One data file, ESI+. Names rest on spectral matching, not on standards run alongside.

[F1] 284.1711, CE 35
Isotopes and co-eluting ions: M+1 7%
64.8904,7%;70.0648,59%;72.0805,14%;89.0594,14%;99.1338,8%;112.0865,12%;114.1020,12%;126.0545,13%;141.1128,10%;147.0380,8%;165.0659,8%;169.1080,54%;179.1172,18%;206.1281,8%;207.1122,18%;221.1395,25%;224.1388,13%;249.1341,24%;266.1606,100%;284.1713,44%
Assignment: Peaks explained: 266.1606 C12H20N5O2+, 169.1080 C7H13N4O+, 70.0648 C4H8N+. Ion C12H22N5O3+, likely [M+H]+ of C12H21N5O3; structure open. Likely class: Carboxylic acids and derivatives. It comes off at 7.7 min.
Candidates for C12H21N5O3 [M+H]+, with the chance of each: NC(N)=NCCCC(C=O)NC(=O)C1CCCN1C=O: 0.19; none of these: 0.81

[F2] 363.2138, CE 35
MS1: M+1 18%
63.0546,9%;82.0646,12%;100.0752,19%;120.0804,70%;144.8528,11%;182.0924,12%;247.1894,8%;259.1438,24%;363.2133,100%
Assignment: Ion C17H27N6O3+, likely [M+H]+ of C17H26N6O3; structure open. It comes off at 7.6 min.
Candidates for C17H26N6O3 [M+H]+, with the chance of each: NC(=O)C(Cc1ccccc1)NC(=O)CNC(=O)CCCCN=C(N)N (in silico): 0.20; none of these: 0.80

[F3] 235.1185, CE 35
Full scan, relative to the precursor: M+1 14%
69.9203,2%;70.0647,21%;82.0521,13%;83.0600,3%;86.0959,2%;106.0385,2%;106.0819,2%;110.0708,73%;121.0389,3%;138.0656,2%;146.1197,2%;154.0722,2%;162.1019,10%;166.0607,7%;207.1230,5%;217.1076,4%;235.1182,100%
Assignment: Fragment formulas: 217.1076 C11H13N4O+, 207.1230 C10H15N4O+, 166.0607 C7H8N3O2+, 162.1019 C9H12N3+, 110.0708 C5H8N3+, 70.0647 C4H8N+. Cyclo(his-pro), C11H14N4O2, [M+H]+, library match (level 2). SMILES C1(=O)C(Cc2cnc[nH]2)NC(=O)C2CCCN12. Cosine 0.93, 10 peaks. It comes off at 7.7 min.

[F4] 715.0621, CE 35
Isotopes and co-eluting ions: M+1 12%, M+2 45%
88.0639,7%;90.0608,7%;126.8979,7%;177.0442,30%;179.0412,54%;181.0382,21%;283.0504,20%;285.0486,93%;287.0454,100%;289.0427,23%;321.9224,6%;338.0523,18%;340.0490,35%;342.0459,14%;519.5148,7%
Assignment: Unassigned. It comes off at 7.9 min.

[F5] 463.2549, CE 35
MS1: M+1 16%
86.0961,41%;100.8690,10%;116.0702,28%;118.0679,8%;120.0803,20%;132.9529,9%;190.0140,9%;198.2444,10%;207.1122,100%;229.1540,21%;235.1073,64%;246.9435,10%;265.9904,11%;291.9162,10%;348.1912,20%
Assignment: Ion C23H35N4O6+, likely [M+H]+ of C23H34N4O6; structure open. It comes off at 7.6 min.
Candidates for C23H34N4O6 [M+H]+, with the chance of each: CCC(C)C(NC(=O)C(Cc1ccccc1)NC(=O)C(N)CO)C(=O)N1CCCC1C(=O)O (in silico): 0.07; CC(C)CC(NC(=O)C(Cc1ccccc1)NC(=O)C(N)CO)C(=O)N1CCCC1C(=O)O (in silico): 0.07; none of these: 0.86

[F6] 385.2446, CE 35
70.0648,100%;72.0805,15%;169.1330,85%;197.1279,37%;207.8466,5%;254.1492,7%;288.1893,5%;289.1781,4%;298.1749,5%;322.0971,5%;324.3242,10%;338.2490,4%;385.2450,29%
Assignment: Ion C18H33N4O5+, likely [M+H]+ of C18H32N4O5; structure open. It comes off at 7.4 min.

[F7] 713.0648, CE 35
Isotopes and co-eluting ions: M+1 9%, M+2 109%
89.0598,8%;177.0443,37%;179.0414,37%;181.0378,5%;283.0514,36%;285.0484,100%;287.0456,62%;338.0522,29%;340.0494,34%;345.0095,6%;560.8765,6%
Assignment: Unknown. It comes off at 7.9 min.

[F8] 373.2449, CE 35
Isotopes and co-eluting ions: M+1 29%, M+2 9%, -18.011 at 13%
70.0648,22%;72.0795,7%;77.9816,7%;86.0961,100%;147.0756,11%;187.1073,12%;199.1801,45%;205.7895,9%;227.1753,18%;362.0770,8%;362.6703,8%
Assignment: Ion C17H33N4O5+, likely [M+H]+ of C17H32N4O5; structure open. It comes off at 7.6 min.

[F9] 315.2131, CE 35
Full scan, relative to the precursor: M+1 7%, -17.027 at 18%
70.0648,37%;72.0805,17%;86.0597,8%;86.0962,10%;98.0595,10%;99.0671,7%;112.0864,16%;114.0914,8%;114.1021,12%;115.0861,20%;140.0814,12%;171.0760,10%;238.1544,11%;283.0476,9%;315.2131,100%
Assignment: Fragment formulas: 115.0861 C5H11N2O+, 72.0805 C4H10N+, 70.0648 C4H8N+. C13H27N6O3+ fits the precursor and fragments; [M+H]+ of C13H26N6O3. Structure not assigned. It comes off at 7.7 min.

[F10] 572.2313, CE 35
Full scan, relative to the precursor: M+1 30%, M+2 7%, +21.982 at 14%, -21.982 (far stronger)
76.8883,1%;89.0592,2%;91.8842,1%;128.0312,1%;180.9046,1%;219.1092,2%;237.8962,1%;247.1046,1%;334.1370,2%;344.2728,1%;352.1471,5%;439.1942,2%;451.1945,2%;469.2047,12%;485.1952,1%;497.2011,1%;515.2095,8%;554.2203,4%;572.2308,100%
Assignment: Fragments: 554.2203 C25H33N5NaO8+, 515.2095 C23H32N4NaO8+, 469.2047 C22H30N4NaO6+, 352.1471 C14H23N3NaO6+, 334.1370 C14H21N3NaO5+, 89.0592 C4H9O2+. Ion C25H35N5NaO9+, likely [M+Na]+ of C25H35N5O9; structure open. It comes off at 7.7 min.

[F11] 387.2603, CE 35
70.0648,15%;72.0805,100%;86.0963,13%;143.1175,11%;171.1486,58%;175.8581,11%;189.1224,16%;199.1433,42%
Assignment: Ion C18H35N4O5+, likely [M+H]+ of C18H34N4O5; structure open. It comes off at 7.5 min.
Candidates for C18H34N4O5 [M+H]+, with the chance of each: CC(NC(=O)C(NC(=O)C(NC(=O)C(N)C(C)C)C(C)C)C(C)C)C(=O)O (in silico): 0.14; none of these: 0.86

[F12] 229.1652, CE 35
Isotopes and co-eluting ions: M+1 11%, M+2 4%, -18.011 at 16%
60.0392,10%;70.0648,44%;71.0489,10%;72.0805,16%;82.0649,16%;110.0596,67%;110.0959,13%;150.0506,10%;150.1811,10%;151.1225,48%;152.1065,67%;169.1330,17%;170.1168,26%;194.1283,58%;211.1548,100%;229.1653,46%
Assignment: Assigned ions: 211.1548 C10H19N4O+, 152.1065 C9H14NO+, 110.0596 C6H8NO+. Ion formula C10H21N4O2+; adduct and structure open. It comes off at 7.4 min.

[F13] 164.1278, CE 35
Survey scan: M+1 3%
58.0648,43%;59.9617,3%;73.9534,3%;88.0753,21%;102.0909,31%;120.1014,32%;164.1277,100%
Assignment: Peaks explained: 120.1014 C5H14NO2+, 102.0909 C5H12NO+, 88.0753 C4H10NO+, 58.0648 C3H8N+. Ion formula C7H18NO3+; adduct and structure open. It comes off at 7.6 min.

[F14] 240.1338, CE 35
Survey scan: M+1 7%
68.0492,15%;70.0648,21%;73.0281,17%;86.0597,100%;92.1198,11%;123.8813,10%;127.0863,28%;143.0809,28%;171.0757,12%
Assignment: Ion C11H18N3O3+, likely [M+H]+ of C11H17N3O3; structure open. It comes off at 7.9 min.

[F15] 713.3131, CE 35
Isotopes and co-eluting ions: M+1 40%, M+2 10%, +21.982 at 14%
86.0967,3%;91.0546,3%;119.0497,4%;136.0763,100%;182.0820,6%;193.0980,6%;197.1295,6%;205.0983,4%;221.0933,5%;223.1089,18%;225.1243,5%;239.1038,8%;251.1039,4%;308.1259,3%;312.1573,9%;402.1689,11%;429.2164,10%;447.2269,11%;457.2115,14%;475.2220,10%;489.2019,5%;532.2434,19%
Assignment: Unassigned. It comes off at 7.5 min.

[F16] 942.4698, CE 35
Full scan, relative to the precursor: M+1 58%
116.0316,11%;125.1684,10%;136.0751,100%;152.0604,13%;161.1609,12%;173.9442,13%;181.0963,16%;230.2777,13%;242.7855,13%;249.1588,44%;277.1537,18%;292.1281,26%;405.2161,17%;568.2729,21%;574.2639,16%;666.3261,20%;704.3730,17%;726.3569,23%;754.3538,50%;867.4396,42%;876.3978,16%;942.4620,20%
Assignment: No confident match or formula. It comes off at 7.9 min.

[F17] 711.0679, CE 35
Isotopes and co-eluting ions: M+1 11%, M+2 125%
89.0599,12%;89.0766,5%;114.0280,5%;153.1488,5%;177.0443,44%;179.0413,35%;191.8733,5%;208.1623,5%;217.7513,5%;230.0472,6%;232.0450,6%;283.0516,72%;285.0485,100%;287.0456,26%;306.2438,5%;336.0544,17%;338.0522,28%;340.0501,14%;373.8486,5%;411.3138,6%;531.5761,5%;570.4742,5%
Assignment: Unassigned. It comes off at 7.9 min.

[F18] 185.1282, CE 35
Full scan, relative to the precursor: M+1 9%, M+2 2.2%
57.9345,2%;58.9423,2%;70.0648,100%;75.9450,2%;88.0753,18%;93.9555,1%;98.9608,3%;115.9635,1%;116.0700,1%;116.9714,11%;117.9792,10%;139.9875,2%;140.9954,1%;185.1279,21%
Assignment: Fragment formulas: 88.0753 C4H10NO+, 70.0648 C4H8N+. Ion C9H17N2O2+, likely [M+H]+ of C9H16N2O2; structure open. Likely class: Carboxylic acids and derivatives. It comes off at 7.7 min.
Candidates for C9H16N2O2 [M+H]+, with the chance of each: morpholin-4-yl(pyrrolidin-2-yl)methanone, O=C(C1CCCN1)N1CCOCC1: 0.28; none of these: 0.72

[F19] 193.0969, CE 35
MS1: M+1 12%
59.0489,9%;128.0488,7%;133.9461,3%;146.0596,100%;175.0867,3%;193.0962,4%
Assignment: Peaks explained: 146.0596 C9H8NO+, 59.0489 C3H7O+. Ion C10H13N2O2+, likely [M+H]+ of C10H12N2O2; structure open. It comes off at 7.6 min.

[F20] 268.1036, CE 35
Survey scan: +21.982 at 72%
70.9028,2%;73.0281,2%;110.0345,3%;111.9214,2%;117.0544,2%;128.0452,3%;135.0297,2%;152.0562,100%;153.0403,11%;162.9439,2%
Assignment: Marker ions: 152.0562 protonated guanine. Level 2: 2'-Deoxyguanosine | C10H13N5O4 | [M+H]+ | Nc1nc2c(ncn2C2CC(O)C(CO)O2)c(=O)[nH]1. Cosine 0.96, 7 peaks. It comes off at 7.7 min.

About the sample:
Source: Homo sapiens
MS platform: Obitrap ID-X Tribrid
Time: 790 days post-mortem
Method: HILIC, positive ESI, metabolomics
Material: tibial bone
Decomposition stage: Skeletonised
Clinical group: deceased body donor
Project: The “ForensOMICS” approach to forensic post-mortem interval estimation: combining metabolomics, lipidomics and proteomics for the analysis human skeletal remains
